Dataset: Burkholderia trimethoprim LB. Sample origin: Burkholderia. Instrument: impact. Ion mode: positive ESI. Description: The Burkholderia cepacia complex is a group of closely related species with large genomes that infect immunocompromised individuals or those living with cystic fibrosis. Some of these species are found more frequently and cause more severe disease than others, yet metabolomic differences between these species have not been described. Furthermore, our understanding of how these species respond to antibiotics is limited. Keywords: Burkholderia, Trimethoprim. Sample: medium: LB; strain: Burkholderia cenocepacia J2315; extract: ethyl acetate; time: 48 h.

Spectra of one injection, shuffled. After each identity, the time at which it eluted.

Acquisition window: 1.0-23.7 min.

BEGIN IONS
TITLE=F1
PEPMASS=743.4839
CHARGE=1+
81.071 3
83.086 4
95.086 7 C7H11+
97.101 2
109.102 4
120.966 4
121.099 2
135.116 2
164.008 3
176.991 5 C3H7NaO5P+
195.003 100 C3H9NaO6P+
196.006 4
549.489 4
743.482 39 precursor
END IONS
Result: Likely formula C38H73O10P ([M+Na]+, ion C38H73NaO10P+). Class: Glycerophospholipids. (p = 0.97). RT = 21.3 min

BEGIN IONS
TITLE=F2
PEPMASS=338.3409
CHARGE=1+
69.070 7 C5H9+
81.070 9 C6H9+
83.085 17 C6H11+
93.070 7 C7H9+
95.085 9 C7H11+
97.064 7 C6H9O+
97.101 15 C7H13+
100.075 8 C5H10NO+
114.091 6 C6H12NO+
121.101 6 C9H13+
135.117 6 C10H15+
303.304 8 C22H39+
321.315 19 C22H41O+
338.342 100 precursor
END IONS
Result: The ion is C22H44NO+. Class: Fatty Acyls. (p = 1.00). RT = 17.7 min

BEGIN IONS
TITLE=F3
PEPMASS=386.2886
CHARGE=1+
72.044 13 C3H6NO+
81.069 15 C6H9+
83.085 16 C6H11+
90.055 100 C3H8NO2+
95.085 14 C7H11+
97.101 15 C7H13+
121.100 11 C9H13+
219.212 12
237.220 15 C16H29O+
255.231 18 C16H31O2+
326.267 18 C19H36NO3+
344.280 17 C19H38NO4+
368.279 43 C21H38NO4+
386.289 90 precursor
END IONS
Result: Likely formula C21H39NO5 ([M+H]+, ion C21H40NO5+). (p = 0.98). RT = 11.9 min

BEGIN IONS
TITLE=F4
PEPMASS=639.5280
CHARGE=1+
70.065 26 C4H8N+
83.086 3
90.976 2
97.077 2
115.087 100 C5H11N2O+
116.071 27 C5H10NO2+
116.089 6
133.097 8 C5H13N2O2+
159.077 3
237.220 2
324.255 5
333.291 3
352.284 9 C21H38NO3+
639.529 7 precursor
END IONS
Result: Likely formula C37H70N2O6 ([M+H]+, ion C37H71N2O6+). Class: Carboxylic acids and derivatives. (p = 0.91). RT = 19.9 min

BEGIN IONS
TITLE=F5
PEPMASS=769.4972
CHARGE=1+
83.086 3
95.086 4
97.101 3
121.101 3
135.117 3
176.993 4
195.003 100 C3H9NaO6P+
196.006 4
198.976 3
575.505 3
769.497 39 precursor
END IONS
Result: Likely formula C40H75O10P ([M+Na]+, ion C40H75NaO10P+). Class: Glycerophospholipids. (p = 0.96). RT = 21.6 min

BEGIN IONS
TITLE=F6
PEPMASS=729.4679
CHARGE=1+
83.085 3
95.085 8 C7H11+
109.101 3
120.966 4
123.117 3
135.118 3
176.993 5 C3H7NaO5P+
195.003 100 C3H9NaO6P+
196.007 4
211.207 3
535.471 5
729.467 43 precursor
END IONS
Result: Likely formula C37H71O10P ([M+Na]+, ion C37H71NaO10P+). Class: Glycerophospholipids. (p = 0.98). RT = 20.8 min

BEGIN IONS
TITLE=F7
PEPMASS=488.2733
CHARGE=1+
95.084 4 C7H11+
120.967 11
195.002 14 C3H9NaO6P+
325.273 26 C20H37O3+
326.277 7
427.220 8 C20H37NaO6P+
445.233 29 C20H39NaO7P+
446.239 6
488.274 100 precursor
END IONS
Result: Likely formula C22H44NO7P ([M+Na]+, ion C22H44NNaO7P+). Class: Glycerophospholipids. (p = 0.96). RT = 11.4 min

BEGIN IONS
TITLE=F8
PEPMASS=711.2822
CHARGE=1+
195.063 14 C8H12NaO4+
281.099 37 C12H18NaO6+
282.105 6
367.136 39
368.140 6
453.173 21
539.209 11
625.245 6
711.282 100 precursor
END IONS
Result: The ion is C32H48NaO16+. (p = 0.99). RT = 11.9 min

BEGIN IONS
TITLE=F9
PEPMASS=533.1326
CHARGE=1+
439.126 5
457.082 7 C21H10FN8O4+
458.085 2
472.106 2
475.093 3 C21H12FN8O5+
485.131 13
486.133 3
499.093 3 C23H12FN8O5+
503.087 25 C22H12FN8O6+
504.090 6
505.086 3
517.103 8 C23H14FN8O6+
518.108 4
533.134 100 precursor
END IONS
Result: Level 4: C24H18FN8O6+. RT = 8.0 min
